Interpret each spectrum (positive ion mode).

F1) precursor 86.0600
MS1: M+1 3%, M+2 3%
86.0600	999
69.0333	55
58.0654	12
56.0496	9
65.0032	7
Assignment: The ion is C4H8NO+. Possibly formed in the source. Elutes at 24.1 min. Collision energy 40.
Annotated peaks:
- m/z 86.0600 C4H8NO+ (precursor)
- m/z 69.0333 C4H5O+ (NH3 lost)
- m/z 58.0654 C3H8N+ (CO lost)
- m/z 56.0496 C3H6N+ (CH2O lost)

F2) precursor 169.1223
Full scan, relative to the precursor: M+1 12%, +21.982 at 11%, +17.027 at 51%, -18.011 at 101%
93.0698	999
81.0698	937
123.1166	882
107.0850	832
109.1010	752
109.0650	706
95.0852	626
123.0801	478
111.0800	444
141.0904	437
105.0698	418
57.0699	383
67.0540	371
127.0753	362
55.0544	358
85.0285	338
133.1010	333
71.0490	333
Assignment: The ion is C10H17O2+. Elutes at 24.1 min. Collision energy 40.
Annotated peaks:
- m/z 141.0904 C8H13O2+ (C2H4 lost)
- m/z 133.1010 C10H13+ (2 H2O lost)
- m/z 127.0753 C7H11O2+ (C3H6 lost)
- m/z 123.1166 C9H15+ (CH2O2 lost)
- m/z 123.0801 C8H11O+ (C2H6O lost)
- m/z 111.0800 C7H11O+ (C3H6O lost)
- m/z 109.1010 C8H13+ (C2H4O2 lost)
- m/z 109.0650 C7H9O+ (C3H8O lost)
- m/z 107.0850 C8H11+ (C2H6O2 lost)
- m/z 105.0698 C8H9+ (C2H8O2 lost)
- m/z 95.0852 C7H11+ (C3H6O2 lost)
- m/z 93.0698 C7H9+ (C3H8O2 lost)
- m/z 85.0285 C4H5O2+ (C6H12 lost)
- m/z 81.0698 C6H9+ (C4H8O2 lost)
- m/z 71.0490 C4H7O+ (C6H10O lost)
- m/z 67.0540 C5H7+
- m/z 57.0699 C4H9+
- m/z 55.0544 C4H7+

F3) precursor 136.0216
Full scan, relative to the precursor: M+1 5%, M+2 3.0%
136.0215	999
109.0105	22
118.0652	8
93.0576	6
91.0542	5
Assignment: The ion is C7H6NS+. Elutes at 24.1 min. Collision energy 40.
Annotated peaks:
- m/z 136.0215 C7H6NS+ (precursor)
- m/z 109.0105 C6H5S+ (HCN lost)

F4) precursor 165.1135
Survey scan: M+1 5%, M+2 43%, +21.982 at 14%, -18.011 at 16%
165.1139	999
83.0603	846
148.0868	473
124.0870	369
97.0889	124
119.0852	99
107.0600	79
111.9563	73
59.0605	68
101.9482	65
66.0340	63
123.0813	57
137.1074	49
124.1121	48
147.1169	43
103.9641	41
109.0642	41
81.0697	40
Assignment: The ion is C8H13N4+. Elutes at 24.1 min. Collision energy 40.
Annotated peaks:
- m/z 165.1139 C8H13N4+ (precursor)
- m/z 148.0868 C8H10N3+ (NH3 lost)
- m/z 124.0870 C6H10N3+ (C2H3N lost)
- m/z 107.0600 C6H7N2+ (C2H6N2 lost)
- m/z 83.0603 C4H7N2+ (C4H6N2 lost)
- m/z 81.0697 C6H9+ (C2H4N4 lost)
- m/z 66.0340 C4H4N+ (C4H9N3 lost)
- m/z 59.0605 C2H7N2+

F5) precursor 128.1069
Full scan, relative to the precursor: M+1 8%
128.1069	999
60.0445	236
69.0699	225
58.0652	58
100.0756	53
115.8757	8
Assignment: The ion is C7H14NO+. Elutes at 24.1 min. Collision energy 40.
Annotated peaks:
- m/z 128.1069 C7H14NO+ (precursor)
- m/z 100.0756 C5H10NO+ (C2H4 lost)
- m/z 69.0699 C5H9+ (C2H5NO lost)
- m/z 60.0445 C2H6NO+ (C5H8 lost)
- m/z 58.0652 C3H8N+ (C4H6O lost)

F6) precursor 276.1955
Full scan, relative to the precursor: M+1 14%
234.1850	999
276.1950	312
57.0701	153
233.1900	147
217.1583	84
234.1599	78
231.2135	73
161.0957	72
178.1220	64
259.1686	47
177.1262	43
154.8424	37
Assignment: The ion is C17H26NO2+. Elutes at 24.2 min. Collision energy 40.
Chance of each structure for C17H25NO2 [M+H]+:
- CC(C)(C)c1cc(C2CC(=O)N2)cc(C(C)(C)C)c1O (in silico) (0.10)
- 3-(3,5-ditert-butyl-2-hydroxyphenyl)prop-2-enamide, CC(C)(C)c1cc(C=CC(N)=O)c(O)c(C(C)(C)C)c1 (0.03)
- other (0.87)
Annotated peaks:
- m/z 276.1950 C17H26NO2+ (precursor)
- m/z 259.1686 C17H23O2+ (NH3 lost)
- m/z 234.1850 C15H24NO+ (C2H2O lost)
- m/z 233.1900 C16H25O+ (HNCO lost)
- m/z 217.1583 C15H21O+ (C2H5NO lost)
- m/z 178.1220 C11H16NO+ (C6H10O lost)
- m/z 161.0957 C11H13O+
- m/z 57.0701 C4H9+

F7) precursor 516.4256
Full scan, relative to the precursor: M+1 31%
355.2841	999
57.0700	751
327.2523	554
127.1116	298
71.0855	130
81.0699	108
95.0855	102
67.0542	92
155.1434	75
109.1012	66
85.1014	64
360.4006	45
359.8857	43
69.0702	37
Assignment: Ion C29H58NO6+, likely [M+NH4]+ of C29H54O6; structure open. Elutes at 24.2 min. Collision energy 40.
Annotated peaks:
- m/z 355.2841 C21H39O4+
- m/z 327.2523 C19H35O4+
- m/z 155.1434 C10H19O+
- m/z 127.1116 C8H15O+
- m/z 109.1012 C8H13+
- m/z 95.0855 C7H11+
- m/z 85.1014 C6H13+
- m/z 81.0699 C6H9+
- m/z 71.0855 C5H11+
- m/z 67.0542 C5H7+
- m/z 57.0700 C4H9+

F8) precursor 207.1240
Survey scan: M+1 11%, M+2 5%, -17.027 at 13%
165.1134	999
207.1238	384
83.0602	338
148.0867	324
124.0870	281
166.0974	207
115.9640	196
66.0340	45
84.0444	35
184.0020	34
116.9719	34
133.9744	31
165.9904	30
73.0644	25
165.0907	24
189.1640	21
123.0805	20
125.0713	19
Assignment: The ion is C10H15N4O+. Elutes at 24.1 min. Collision energy 40.
Annotated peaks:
- m/z 207.1238 C10H15N4O+ (precursor)
- m/z 166.0974 C8H12N3O+ (C2H3N lost)
- m/z 165.1134 C8H13N4+ (C2H2O lost)
- m/z 148.0867 C8H10N3+ (C2H5NO lost)
- m/z 124.0870 C6H10N3+ (C4H5NO lost)
- m/z 83.0602 C4H7N2+
- m/z 66.0340 C4H4N+

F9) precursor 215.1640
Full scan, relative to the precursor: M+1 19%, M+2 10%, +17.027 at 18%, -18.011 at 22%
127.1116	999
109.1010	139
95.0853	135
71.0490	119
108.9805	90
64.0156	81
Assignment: Ion C12H23O3+, likely [M+H]+ of C12H22O3; structure open. Elutes at 24.1 min. Collision energy 40.
Annotated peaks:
- m/z 127.1116 C8H15O+ (C4H8O2 lost)
- m/z 109.1010 C8H13+
- m/z 95.0853 C7H11+
- m/z 71.0490 C4H7O+

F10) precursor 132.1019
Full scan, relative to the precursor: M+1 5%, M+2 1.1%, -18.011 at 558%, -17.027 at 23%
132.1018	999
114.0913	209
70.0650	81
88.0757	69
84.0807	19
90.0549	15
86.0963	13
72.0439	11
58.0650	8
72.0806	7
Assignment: [M+H]+ of C6H13NO2. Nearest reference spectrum 4-(2-Hydroxyethyl)morpholine, N1(CCO)CCOCC1; the fit is partial, so an isomer is as likely. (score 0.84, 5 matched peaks). Elutes at 24.2 min. Collision energy 40.
Annotated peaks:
- m/z 132.1018 C6H14NO2+ (precursor)
- m/z 114.0913 C6H12NO+ (H2O lost)
- m/z 88.0757 C4H10NO+ (C2H4O lost)
- m/z 86.0963 C5H12N+ (CH2O2 lost)
- m/z 84.0807 C5H10N+ (CH4O2 lost)
- m/z 70.0650 C4H8N+ (C2H6O2 lost)

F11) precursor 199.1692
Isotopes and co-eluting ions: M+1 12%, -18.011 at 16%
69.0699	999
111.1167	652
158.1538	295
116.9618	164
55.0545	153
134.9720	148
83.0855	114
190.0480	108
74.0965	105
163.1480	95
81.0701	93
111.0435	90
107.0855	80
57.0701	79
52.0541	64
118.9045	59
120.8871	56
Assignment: The ion is C12H23O2+. Elutes at 24.1 min. Collision energy 40.
Annotated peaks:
- m/z 163.1480 C12H19+ (2 H2O lost)
- m/z 111.1167 C8H15+ (C4H8O2 lost)
- m/z 107.0855 C8H11+ (C4H12O2 lost)
- m/z 83.0855 C6H11+
- m/z 81.0701 C6H9+
- m/z 69.0699 C5H9+
- m/z 57.0701 C4H9+
- m/z 55.0545 C4H7+

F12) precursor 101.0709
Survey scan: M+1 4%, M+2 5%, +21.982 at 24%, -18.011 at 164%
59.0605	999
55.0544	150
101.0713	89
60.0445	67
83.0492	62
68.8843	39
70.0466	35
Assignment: Ion C4H9N2O+, likely [M+H]+ of C4H8N2O; structure open. Elutes at 24.1 min. Collision energy 40.
Annotated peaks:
- m/z 101.0713 C4H9N2O+ (precursor)
- m/z 60.0445 C2H6NO+ (C2H3N lost)
- m/z 59.0605 C2H7N2+ (C2H2O lost)

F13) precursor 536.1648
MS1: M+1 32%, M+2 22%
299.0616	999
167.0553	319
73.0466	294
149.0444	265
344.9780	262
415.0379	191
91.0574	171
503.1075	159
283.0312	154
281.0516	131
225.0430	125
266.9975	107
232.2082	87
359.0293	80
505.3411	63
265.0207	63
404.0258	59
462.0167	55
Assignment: No confident match or formula. Elutes at 24.1 min. Collision energy 40.

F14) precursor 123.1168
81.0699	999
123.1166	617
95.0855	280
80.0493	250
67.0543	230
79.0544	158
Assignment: The ion is C9H15+. Elutes at 24.1 min. Collision energy 40.
Annotated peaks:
- m/z 123.1166 C9H15+ (precursor)
- m/z 95.0855 C7H11+ (C2H4 lost)
- m/z 81.0699 C6H9+ (C3H6 lost)
- m/z 79.0544 C6H7+ (C3H8 lost)
- m/z 67.0543 C5H7+ (C4H8 lost)

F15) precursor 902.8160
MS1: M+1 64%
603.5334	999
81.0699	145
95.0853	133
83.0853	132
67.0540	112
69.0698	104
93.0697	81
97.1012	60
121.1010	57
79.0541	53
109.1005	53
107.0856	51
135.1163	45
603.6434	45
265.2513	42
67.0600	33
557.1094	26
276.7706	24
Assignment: Lipid: TG 54:3 (C57H104O6, [M+NH4]+). Elutes at 24.2 min. Collision energy 40.
Annotated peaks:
- m/z 603.6434 C42H83O+
- m/z 603.5334 C39H71O4+
- m/z 265.2513 C18H33O+
- m/z 135.1163 C10H15+
- m/z 121.1010 C9H13+
- m/z 109.1005 C8H13+
- m/z 107.0856 C8H11+
- m/z 97.1012 C7H13+
- m/z 95.0853 C7H11+
- m/z 93.0697 C7H9+
- m/z 83.0853 C6H11+
- m/z 81.0699 C6H9+
- m/z 79.0541 C6H7+
- m/z 69.0698 C5H9+
- m/z 67.0540 C5H7+

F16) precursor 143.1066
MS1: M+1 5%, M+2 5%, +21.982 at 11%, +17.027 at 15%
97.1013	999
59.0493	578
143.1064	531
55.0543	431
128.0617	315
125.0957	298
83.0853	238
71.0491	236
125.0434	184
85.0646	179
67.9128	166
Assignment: Ion C8H15O2+, likely [M+H]+ of C8H14O2; structure open. Elutes at 24.1 min. Collision energy 40.
Annotated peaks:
- m/z 143.1064 C8H15O2+ (precursor)
- m/z 125.0957 C8H13O+ (H2O lost)
- m/z 97.1013 C7H13+ (CH2O2 lost)
- m/z 85.0646 C5H9O+ (C3H6O lost)
- m/z 83.0853 C6H11+ (C2H4O2 lost)
- m/z 71.0491 C4H7O+ (C4H8O lost)
- m/z 59.0493 C3H7O+ (C5H8O lost)
- m/z 55.0543 C4H7+ (C4H8O2 lost)

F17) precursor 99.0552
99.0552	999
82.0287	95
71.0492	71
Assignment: Ion C4H7N2O+, likely [M+H]+ of C4H6N2O; structure open. Elutes at 24.1 min. Collision energy 40.
Annotated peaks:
- m/z 99.0552 C4H7N2O+ (precursor)
- m/z 82.0287 C4H4NO+ (NH3 lost)

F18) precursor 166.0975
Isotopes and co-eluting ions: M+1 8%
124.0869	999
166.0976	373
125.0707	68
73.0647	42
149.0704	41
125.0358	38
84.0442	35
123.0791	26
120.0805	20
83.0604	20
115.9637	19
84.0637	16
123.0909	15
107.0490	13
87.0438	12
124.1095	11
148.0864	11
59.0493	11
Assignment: The ion is C8H12N3O+. Elutes at 24.2 min. Collision energy 40.
Annotated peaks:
- m/z 166.0976 C8H12N3O+ (precursor)
- m/z 149.0704 C8H9N2O+ (NH3 lost)
- m/z 125.0707 C6H9N2O+ (C2H3N lost)
- m/z 124.0869 C6H10N3+ (C2H2O lost)
- m/z 73.0647 C4H9O+ (C4H3N3 lost)

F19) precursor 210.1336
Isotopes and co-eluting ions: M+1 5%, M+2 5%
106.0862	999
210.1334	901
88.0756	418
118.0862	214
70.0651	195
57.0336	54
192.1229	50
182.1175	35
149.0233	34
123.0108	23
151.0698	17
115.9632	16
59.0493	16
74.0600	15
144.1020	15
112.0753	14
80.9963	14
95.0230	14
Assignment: The ion is C8H20NO5+. Likely class: Organonitrogen compounds. Elutes at 24.1 min. Collision energy 40.
Annotated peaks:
- m/z 210.1334 C8H20NO5+ (precursor)
- m/z 192.1229 C8H18NO4+ (H2O lost)
- m/z 118.0862 C5H12NO2+ (C3H8O3 lost)
- m/z 106.0862 C4H12NO2+
- m/z 88.0756 C4H10NO+
- m/z 70.0651 C4H8N+
- m/z 57.0336 C3H5O+

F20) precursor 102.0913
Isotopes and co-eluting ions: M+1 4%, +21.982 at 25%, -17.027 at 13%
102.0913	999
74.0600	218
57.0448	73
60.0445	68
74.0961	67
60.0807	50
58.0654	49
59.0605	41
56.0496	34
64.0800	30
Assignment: The ion is C5H12NO+. Elutes at 24.1 min. Collision energy 40.
Annotated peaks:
- m/z 102.0913 C5H12NO+ (precursor)
- m/z 74.0961 C4H12N+ (CO lost)
- m/z 74.0600 C3H8NO+ (C2H4 lost)
- m/z 60.0807 C3H10N+ (C2H2O lost)
- m/z 60.0445 C2H6NO+ (C3H6 lost)
- m/z 58.0654 C3H8N+ (C2H4O lost)
- m/z 56.0496 C3H6N+ (C2H6O lost)

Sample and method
Mass spectrometer: Thermo Q Exactive HF-X Orbitrap
Method: data-dependent MS/MS, positive mode
Run type: pooled QC
This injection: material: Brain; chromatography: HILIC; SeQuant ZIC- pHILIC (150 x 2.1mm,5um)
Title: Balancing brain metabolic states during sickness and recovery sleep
